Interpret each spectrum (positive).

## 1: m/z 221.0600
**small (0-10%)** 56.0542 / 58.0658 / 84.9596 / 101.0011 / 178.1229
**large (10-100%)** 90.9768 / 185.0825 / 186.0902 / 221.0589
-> Likely formula C10H9ClN4 ([M+H]+, ion C10H10ClN4+). Confidence 0.92. Retention 0.7 min.
Ranked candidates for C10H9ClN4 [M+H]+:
0.14 4-N-(6-chloropyridazin-3-yl)benzene-1,4-diamine, Nc1ccc(Nc2ccc(Cl)nn2)cc1
0.04 4-N-(5-chloropyrimidin-2-yl)benzene-1,4-diamine, Nc1ccc(Nc2ncc(Cl)cn2)cc1
0.03 Nc1ccc(Nc2nccc(Cl)n2)cc1 (in silico)
0.79 none of these
Peaks:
221.0589: C10H10ClN4+ (precursor)
186.0902: C10H10N4+•
185.0825: C10H9N4+ loss of HCl

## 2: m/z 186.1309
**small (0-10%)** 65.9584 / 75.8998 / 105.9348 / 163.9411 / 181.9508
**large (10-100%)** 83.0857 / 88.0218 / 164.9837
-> The ion is C10H20NS+. Confidence 0.99. Retention 0.8 min.
Peaks:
88.0218: C3H6NS+ loss of C7H14
83.0857: C6H11+ loss of C4H9NS

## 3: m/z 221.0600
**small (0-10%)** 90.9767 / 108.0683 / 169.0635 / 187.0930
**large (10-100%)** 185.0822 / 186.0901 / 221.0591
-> Likely formula C10H9ClN4 ([M+H]+, ion C10H10ClN4+). Confidence 0.98. Retention 2.8 min.
Ranked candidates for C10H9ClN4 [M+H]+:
0.22 4-N-(6-chloropyridazin-3-yl)benzene-1,4-diamine, Nc1ccc(Nc2ccc(Cl)nn2)cc1
0.04 4-N-(5-chloropyrimidin-2-yl)benzene-1,4-diamine, Nc1ccc(Nc2ncc(Cl)cn2)cc1
0.03 Nc1ccc(Nc2nccc(Cl)n2)cc1 (in silico)
0.71 none of these
Peaks:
221.0591: C10H10ClN4+ (precursor)
186.0901: C10H10N4+•
185.0822: C10H9N4+ loss of HCl

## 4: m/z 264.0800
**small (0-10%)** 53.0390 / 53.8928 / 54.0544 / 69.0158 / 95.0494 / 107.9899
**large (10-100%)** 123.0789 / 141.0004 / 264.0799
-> Likely formula C12H13N3O2S ([M+H]+, ion C12H14N3O2S+). Likely class: Benzene and substituted derivatives. Confidence 0.96. Retention 3.3 min.
Ranked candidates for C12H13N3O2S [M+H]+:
0.39 N-(4,6-dimethylpyrimidin-2-yl)benzenesulfonamide, Cc1cc(C)nc(NS(=O)(=O)c2ccccc2)n1
0.61 none of these
Peaks:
264.0799: C12H14N3O2S+ (precursor)
141.0004: C6H5O2S+ loss of C6H9N3
123.0789: C6H9N3+•
95.0494: C6H7O+ loss of C6H7N3OS
53.0390: C4H5+

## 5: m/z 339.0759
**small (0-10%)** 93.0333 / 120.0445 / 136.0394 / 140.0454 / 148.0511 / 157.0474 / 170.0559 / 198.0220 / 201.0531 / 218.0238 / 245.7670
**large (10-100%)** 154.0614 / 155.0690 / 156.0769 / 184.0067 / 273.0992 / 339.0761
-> Likely formula C13H14N4O5S ([M+H]+, ion C13H15N4O5S+). Likely class: Benzene and substituted derivatives. Confidence 1.00. Retention 3.5 min.
Ranked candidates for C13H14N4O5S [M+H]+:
0.49 COc1cc(NS(=O)(=O)c2ccc(NC=O)cc2)nc(OC)n1
0.06 COc1cc(OC)nc(NS(=O)(=O)c2ccc(NC=O)cc2)n1 (in silico)
0.45 none of these
Peaks:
339.0761: C13H15N4O5S+ (precursor)
273.0992: C13H13N4O3+ loss of H2O2S
218.0238: C6H8N3O4S+ loss of C7H7NO
198.0220: C8H8NO3S+ loss of C5H7N3O2
184.0067: C7H6NO3S+ loss of C6H9N3O2
170.0559: C6H8N3O3+ loss of C7H7NO2S
156.0769: C6H10N3O2+ loss of C7H5NO3S
155.0690: C6H9N3O2+•
154.0614: C6H8N3O2+ loss of C7H7NO3S
148.0511: C7H6N3O+ loss of C6H9NO4S
140.0454: C5H6N3O2+ loss of C8H9NO3S
136.0394: C7H6NO2+
120.0445: C7H6NO+
93.0333: C6H5O+

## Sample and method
MS platform: Q Exactive
Study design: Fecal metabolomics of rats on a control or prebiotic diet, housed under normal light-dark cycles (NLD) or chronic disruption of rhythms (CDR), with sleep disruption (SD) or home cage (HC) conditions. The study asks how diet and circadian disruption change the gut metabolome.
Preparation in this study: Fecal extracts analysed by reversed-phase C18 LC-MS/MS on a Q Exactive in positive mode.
Run type: standard
Data set: ONR Primary - Rat - fecal
MassIVE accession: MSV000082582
